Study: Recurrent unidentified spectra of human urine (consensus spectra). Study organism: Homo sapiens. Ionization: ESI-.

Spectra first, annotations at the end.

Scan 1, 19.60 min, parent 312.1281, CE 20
183.085, 100% = C10H15OS-; 312.127, 5% = C15H22NO4S- (precursor)
Scan 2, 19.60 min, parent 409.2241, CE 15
113.024, 7% = C5H5O3-; 175.025, 5% = C6H7O6-; 193.036, 2% = C6H9O7-; 233.119, 2% = C14H17O3-; 295.119, 3% = C15H19O6-; 363.218, 37% = C21H31O5-; 409.224, 100% = C22H33O7- (precursor)
Scan 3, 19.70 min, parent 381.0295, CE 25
229.018, 22% = C9H9O5S-; 301.072, 100% = C16H13O6-; 381.029, 72% = C16H13O9S- (precursor)
Scan 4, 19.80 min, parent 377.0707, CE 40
107.050, 12% = C7H7O-; 121.066, 9% = C8H9O-; 165.056, 9% = C9H9O3-; 189.056, 13% = C11H9O3-; 253.124, 33% = C17H17O2-; 297.113, 100% = C18H17O4-; 377.070, 5% = C18H17O7S- (precursor)
Scan 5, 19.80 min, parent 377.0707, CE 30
297.113, 100% = C18H17O4-; 377.070, 45% = C18H17O7S- (precursor)
Scan 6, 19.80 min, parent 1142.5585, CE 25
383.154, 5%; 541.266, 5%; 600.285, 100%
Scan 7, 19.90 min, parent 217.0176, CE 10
79.957, 2%; 127.870, 2%; 137.061, 4% = C8H9O2-; 217.018, 100% = C8H9O5S- (precursor)
Scan 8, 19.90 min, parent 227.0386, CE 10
79.957, 1%; 147.081, 3% = C10H11O-; 227.039, 100% = C10H11O4S- (precursor)
Scan 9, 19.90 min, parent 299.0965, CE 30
79.957, 1%; 113.097, 1% = C7H13O-; 155.108, 1% = C9H15O2-; 183.012, 6% = C8H7O3S-; 212.051, 1% = C10H12O3S-•; 237.150, 1%; 281.176, 1%; 299.096, 100% = C14H19O5S- (precursor)
Scan 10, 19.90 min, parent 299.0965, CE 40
79.957, 9%; 183.012, 80% = C8H7O3S-; 239.075, 4% = C12H15O3S-; 299.096, 100% = C14H19O5S- (precursor)
Scan 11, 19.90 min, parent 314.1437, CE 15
185.100, 100% = C10H17OS-; 314.143, 48% = C15H24NO4S- (precursor)
Scan 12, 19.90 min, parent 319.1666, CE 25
124.076, 12% = C7H10NO-; 132.081, 4% = C9H10N-; 150.092, 11% = C9H12NO-; 165.103, 3% = C9H13N2O-; 194.082, 10% = C10H12NO3-; 219.150, 3% = C13H19N2O-; 247.182, 5% = C15H23N2O-; 275.177, 4% = C16H23N2O2-; 291.172, 37% = C16H23N2O3-; 319.166, 100% = C17H23N2O4- (precursor)
Scan 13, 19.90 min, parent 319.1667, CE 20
113.024, 2% = C5H5O3-; 124.076, 2% = C7H10NO-; 143.107, 1% = C8H15O2-; 150.092, 2% = C9H12NO-; 194.082, 3% = C10H12NO3-; 247.182, 1% = C15H23N2O-; 273.161, 1% = C16H21N2O2-; 275.177, 1% = C16H23N2O2-; 291.172, 14% = C16H23N2O3-; 319.167, 100% = C17H23N2O4- (precursor)
Scan 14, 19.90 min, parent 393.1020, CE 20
113.024, 3% = C5H5O3-; 149.061, 2% = C9H9O2-; 163.077, 1% = C10H11O2-; 175.025, 1% = C6H7O6-; 193.036, 1% = C6H9O7-; 229.018, 18% = C9H9O5S-; 243.034, 5% = C10H11O5S-; 281.140, 2%; 313.145, 4% = C19H21O4-; 393.102, 100% = C19H21O7S- (precursor)
Scan 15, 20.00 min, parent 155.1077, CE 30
57.975, 7%; 66.994, 15%; 73.029, 49% = C3H5O2-; 85.029, 5% = C4H5O2-; 110.984, 17%; 114.951, 4%; 126.904, 3%; 135.081, 3%; 137.097, 15% = C9H13O-; 155.108, 100% = C9H15O2- (precursor)
Scan 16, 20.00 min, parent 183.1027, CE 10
112.985, 1%; 136.895, 1%; 138.870, 1%; 138.907, 1%; 139.113, 5% = C9H15O-; 183.103, 100% = C10H15O3- (precursor)
Scan 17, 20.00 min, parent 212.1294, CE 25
59.014, 5% = C2H3O2-; 74.025, 100% = C2H4NO2-; 86.061, 46% = C4H8NO-; 88.040, 17% = C3H6NO2-; 98.061, 21% = C5H8NO-; 151.113, 27% = C10H15O-; 212.129, 36% = C11H18NO3- (precursor)
Scan 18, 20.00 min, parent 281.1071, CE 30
96.960, 50% = HO4S-; 201.150, 74% = C11H21O3-; 281.107, 100% = C11H21O6S- (precursor)
Scan 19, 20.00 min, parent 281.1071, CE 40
96.960, 95% = HO4S-; 201.150, 100% = C11H21O3-; 281.107, 15% = C11H21O6S- (precursor)
Scan 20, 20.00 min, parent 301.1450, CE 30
107.050, 3% = C7H7O- (piece *Cc1cccc(O)c1); 241.124, 7% = C16H17O2-; 253.124, 63% = C17H17O2-; 271.134, 19% = C17H19O3-; 283.134, 5% = C18H19O3-; 301.145, 100% = C18H21O4- (precursor)

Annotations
1 (312.1281): C15H22NO4S-; most likely C15H23NO4S as [M-H]-. No structure assigned. Class: Carboxylic acids and derivatives.
2 (409.2241): Ion formula C22H33O7-; adduct and structure open. (p = 1.00)
3 (381.0295): C16H13O9S-; most likely C16H14O9S as [M-H]-. No structure assigned. Class: Flavonoids. (p = 0.96).
Structure candidates for C16H14O9S [M-H]-, most likely first: hesperetin 3'-O-sulfate, COc1ccc(C2CC(=O)c3c(O)cc(O)cc3O2)cc1OS(=O)(=O)O 0.13; COc1cc(C2CC(=O)c3c(O)cc(O)cc3O2)ccc1OS(=O)(=O)O (in silico) 0.05; other 0.82
4 (377.0707): C18H17O7S-; most likely C18H18O7S as [M-H]-. No structure assigned.
Structure candidates for C18H18O7S [M-H]-, most likely first: Enterolactone 3''-sulfate, O=C1OCC(Cc2cccc(OS(=O)(=O)O)c2)C1Cc1cccc(O)c1 0.39; Enterolactone 3'-sulfate, O=C1OCC(Cc2cccc(O)c2)C1Cc1cccc(OS(=O)(=O)O)c1 0.33; other 0.28
5 (377.0707): C18H17O7S-; most likely C18H18O7S as [M-H]-. No structure assigned.
Structure candidates for C18H18O7S [M-H]-, most likely first: Enterolactone 3''-sulfate, O=C1OCC(Cc2cccc(OS(=O)(=O)O)c2)C1Cc1cccc(O)c1 0.39; Enterolactone 3'-sulfate, O=C1OCC(Cc2cccc(O)c2)C1Cc1cccc(OS(=O)(=O)O)c1 0.33; other 0.28
6 (1142.5585): Not annotated.
7 (217.0176): C8H9O5S-; most likely C8H10O5S as [M-H]-. No structure assigned. Class: Organic sulfuric acids and derivatives. (p = 0.99).
Structure candidates for C8H10O5S [M-H]-, most likely first: Tyrosol 4-sulfate, O=S(=O)(O)Oc1ccc(CCO)cc1 0.22; (5-ethyl-2-hydroxyphenyl)oxidanesulfonic acid, CCc1ccc(O)c(OS(=O)(=O)O)c1 0.06; 2-(methoxymethyl)phenyl hydrogen sulfate, COCc1ccccc1OS(=O)(=O)O 0.03; other 0.69
8 (227.0386): C10H11O4S-; most likely C10H12O4S as [M-H]-. No structure assigned.
9 (299.0965): C14H19O5S-; most likely C14H20O5S as [M-H]-. No structure assigned. (p = 0.99).
Structure candidates for C14H20O5S [M-H]-, most likely first: 5-(4-sulfophenyl)octanoic acid, CCCC(CCCC(=O)O)c1ccc(S(=O)(=O)O)cc1 0.43; SPA-8C, CCC(CCCCC(=O)O)c1ccc(S(=O)(=O)O)cc1 0.11; other 0.46
10 (299.0965): C14H19O5S-; most likely C14H20O5S as [M-H]-. No structure assigned.
Structure candidates for C14H20O5S [M-H]-, most likely first: 5-(4-sulfophenyl)octanoic acid, CCCC(CCCC(=O)O)c1ccc(S(=O)(=O)O)cc1 0.43; SPA-8C, CCC(CCCCC(=O)O)c1ccc(S(=O)(=O)O)cc1 0.11; other 0.46
11 (314.1437): C15H24NO4S-; most likely C15H25NO4S as [M-H]-. No structure assigned. (p = 0.90)
12 (319.1666): Ion formula C17H23N2O4-; adduct and structure open. (p = 0.99)
13 (319.1667): Ion formula C17H23N2O4-; adduct and structure open.
14 (393.1020): C19H21O7S-; most likely C19H22O7S as [M-H]-. No structure assigned. (p = 0.92).
Structure candidates for C19H22O7S [M-H]-, most likely first: O=C(CCc1ccc(OS(=O)(=O)O)cc1)CC(O)CCc1ccc(O)cc1 (in silico) 0.12; other 0.88
15 (155.1077): C9H15O2-; most likely C9H16O2 as [M-H]-. No structure assigned. Class: Fatty Acyls.
Structure candidates for C9H16O2 [M-H]-, most likely first: 2,6-Dimethyl-5-heptenoic acid, CC(C)=CCCC(C)C(=O)O 0.10; other 0.90
16 (183.1027): C10H15O3-; most likely C10H16O3 as [M-H]-. No structure assigned.
17 (212.1294): C11H18NO3-; most likely C11H19NO3 as [M-H]-. No structure assigned. (p = 0.96).
Structure candidates for C11H19NO3 [M-H]-, most likely first: CC(C)=CCCC(C)C(=O)NCC(=O)O (in silico) 0.11; other 0.89
18 (281.1071): C11H21O6S-; most likely C11H22O6S as [M-H]-. No structure assigned.
Structure candidates for C11H22O6S [M-H]-, most likely first: O=C(O)CCCCCCCCCCOS(=O)(=O)O (in silico) 0.11; other 0.89
19 (281.1071): C11H21O6S-; most likely C11H22O6S as [M-H]-. No structure assigned. (p = 0.99).
Structure candidates for C11H22O6S [M-H]-, most likely first: O=C(O)CCCCCCCCCCOS(=O)(=O)O (in silico) 0.11; other 0.89
20 (301.1450): [M-H]- of Enterodiol (C18H22O4); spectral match. OCC(Cc1cccc(O)c1)C(CO)Cc1cccc(O)c1
